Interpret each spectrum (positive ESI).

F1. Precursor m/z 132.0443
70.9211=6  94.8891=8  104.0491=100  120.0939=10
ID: Likely formula C8H5NO ([M+H]+, ion C8H6NO+). RT = 3.8 min.
Possible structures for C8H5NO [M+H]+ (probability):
- 4-cyanobenzaldehyde, N#Cc1ccc(C=O)cc1 (0.13)
- other (0.87)

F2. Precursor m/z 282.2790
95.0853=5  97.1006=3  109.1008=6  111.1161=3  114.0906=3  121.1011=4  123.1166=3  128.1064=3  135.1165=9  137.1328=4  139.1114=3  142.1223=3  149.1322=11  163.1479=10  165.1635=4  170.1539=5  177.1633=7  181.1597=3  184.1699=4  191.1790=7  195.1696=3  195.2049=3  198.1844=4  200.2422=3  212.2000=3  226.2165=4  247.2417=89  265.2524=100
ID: Peaks explained: 265.2524 C18H33O+, 247.2417 C18H31+, 149.1322 C11H17+, 135.1165 C10H15+. The ion is C18H36NO+. RT = 10.8 min

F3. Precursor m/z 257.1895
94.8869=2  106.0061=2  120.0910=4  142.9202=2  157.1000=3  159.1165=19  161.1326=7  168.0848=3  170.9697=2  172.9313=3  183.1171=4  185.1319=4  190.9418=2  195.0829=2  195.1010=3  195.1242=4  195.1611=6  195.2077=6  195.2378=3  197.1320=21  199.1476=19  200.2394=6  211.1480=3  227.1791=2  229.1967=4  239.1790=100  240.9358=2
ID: Fragments: 239.1790 C18H23+, 197.1320 C15H17+. The ion is C18H25O+. RT = 6.9 min.
Possible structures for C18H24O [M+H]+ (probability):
- CC12CC=C3C4=C(CCCC4)CCC3C1CCC2=O (0.21)
- CC12CCC3C(C=C4C=CCCC43C)C1CCC2=O (0.05)
- Cc1ccc2c(c1)C1(C)CCCC(C)(C=O)C1CC2 (0.03)
- other (0.71)

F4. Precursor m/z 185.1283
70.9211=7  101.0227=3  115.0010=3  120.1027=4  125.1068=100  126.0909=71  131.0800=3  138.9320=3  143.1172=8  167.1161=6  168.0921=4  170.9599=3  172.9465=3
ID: Peaks explained: 143.1172 C7H15N2O+, 126.0909 C7H12NO+, 125.1068 C7H13N2+. The ion is C9H17N2O2+. RT = 3.3 min.
Possible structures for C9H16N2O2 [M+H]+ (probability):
- N-[3-(2-oxopyrrolidin-1-yl)propyl]acetamide, CC(=O)NCCCN1CCCC1=O (0.46)
- other (0.54)

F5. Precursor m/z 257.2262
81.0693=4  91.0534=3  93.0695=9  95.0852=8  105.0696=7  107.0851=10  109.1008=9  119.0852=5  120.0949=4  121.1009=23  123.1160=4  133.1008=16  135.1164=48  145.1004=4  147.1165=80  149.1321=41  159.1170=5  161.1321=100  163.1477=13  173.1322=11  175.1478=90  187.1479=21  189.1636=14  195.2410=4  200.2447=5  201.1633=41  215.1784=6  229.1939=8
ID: Assigned ions: 175.1478 C13H19+, 161.1321 C12H17+, 147.1165 C11H15+, 135.1164 C10H15+. The ion is C19H29+. RT = 8.5 min.
Possible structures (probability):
- Androstane-3,17-diol, CC12CCC3C(CCC4CC(O)CCC43C)C1CCC2O as [M+H-2H2O]+ (0.17)
- CC12CCCC1C1CC=C3CC(O)CCC3(C)C1CC2 as [M+H-H2O]+ (0.09)
- CC12CCCC=C1CCC1C2CCC2(C)C(O)CCC12 as [M+H-H2O]+ (0.09)
- other (0.65)

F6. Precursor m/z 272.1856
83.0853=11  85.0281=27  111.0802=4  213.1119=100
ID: Main product ions: 213.1119 C11H17O4+, 85.0281 C4H5O2+, 83.0853 C6H11+. The ion is C14H26NO4+. Likely class: Fatty Acyls. RT = 5.5 min

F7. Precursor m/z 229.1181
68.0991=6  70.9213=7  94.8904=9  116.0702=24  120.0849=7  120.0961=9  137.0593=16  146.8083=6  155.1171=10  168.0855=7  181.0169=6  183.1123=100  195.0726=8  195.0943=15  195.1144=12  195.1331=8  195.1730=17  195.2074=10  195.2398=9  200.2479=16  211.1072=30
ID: Peaks explained: 211.1072 C10H15N2O3+, 183.1123 C9H15N2O2+. The ion is C10H17N2O4+. RT = 3.9 min

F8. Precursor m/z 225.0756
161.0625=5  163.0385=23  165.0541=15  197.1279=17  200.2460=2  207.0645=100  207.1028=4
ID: Fragment formulas: 207.0645 C11H11O4+, 163.0385 C9H7O3+. Likely formula C11H12O5 ([M+H]+, ion C11H13O5+). RT = 4.7 min

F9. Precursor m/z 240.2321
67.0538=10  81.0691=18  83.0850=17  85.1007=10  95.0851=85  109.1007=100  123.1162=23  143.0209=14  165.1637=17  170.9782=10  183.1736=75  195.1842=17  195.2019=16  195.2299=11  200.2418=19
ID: Peaks explained: 183.1736 C12H23O+, 109.1007 C8H13+, 95.0851 C7H11+. Tentative composition C15H30NO+. RT = 9.1 min

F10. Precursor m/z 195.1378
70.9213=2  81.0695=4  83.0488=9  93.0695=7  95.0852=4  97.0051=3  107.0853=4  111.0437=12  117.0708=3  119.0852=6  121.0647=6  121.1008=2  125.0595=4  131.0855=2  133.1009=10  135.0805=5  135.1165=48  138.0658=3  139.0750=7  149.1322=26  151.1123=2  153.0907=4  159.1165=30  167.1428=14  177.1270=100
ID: Main product ions: 177.1270 C12H17O+, 167.1428 C11H19O+, 159.1165 C12H15+, 149.1322 C11H17+, 135.1165 C10H15+, 111.0437 C6H7O2+. The ion is C12H19O2+. RT = 7.3 min

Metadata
Organism or sample type: Homo sapiens
MS platform: LTQ Orbitrap
Material: urine
Method: positive ionization, DDA, LTQ Orbitrap
Time: 360 min
Treatment: bilberry (Vaccinium myrtillus) supplement
Study: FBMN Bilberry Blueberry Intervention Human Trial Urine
